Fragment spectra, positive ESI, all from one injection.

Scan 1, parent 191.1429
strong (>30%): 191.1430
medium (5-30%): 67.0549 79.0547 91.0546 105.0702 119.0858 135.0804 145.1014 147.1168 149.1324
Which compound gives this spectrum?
Ion formula C13H19O+; adduct and structure open. Confidence 0.99.
Peaks: 67.0549 C5H7+; 79.0547 C6H7+; 91.0546 C7H7+; 105.0702 C8H9+ (loss of C5H10O); 119.0858 C9H11+ (loss of C4H8O); 135.0804 C9H11O+ (loss of C4H8); 145.1014 C11H13+ (loss of C2H6O); 147.1168 C11H15+ (loss of C2H4O); 149.1324 C11H17+ (loss of C2H2O); 191.1430 C13H19O+ (precursor)

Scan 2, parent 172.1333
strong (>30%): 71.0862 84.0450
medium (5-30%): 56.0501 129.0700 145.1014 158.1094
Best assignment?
Ion formula C9H18NO2+; adduct and structure open. Confidence 0.92.
Peaks: 56.0501 C3H6N+; 71.0862 C5H11+; 84.0450 C4H6NO+ (loss of C5H12O)

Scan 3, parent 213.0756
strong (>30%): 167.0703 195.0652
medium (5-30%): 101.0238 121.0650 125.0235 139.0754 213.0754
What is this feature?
Ion formula C10H13O5+; adduct and structure open. Confidence 0.97.
Peaks: 101.0238 C4H5O3+; 121.0650 C8H9O+ (loss of C2H4O4); 125.0235 C6H5O3+ (loss of C4H8O2); 139.0754 C8H11O2+ (loss of C2H2O3); 167.0703 C9H11O3+ (loss of CH2O2); 195.0652 C10H11O4+ (loss of H2O); 213.0754 C10H13O5+ (precursor)
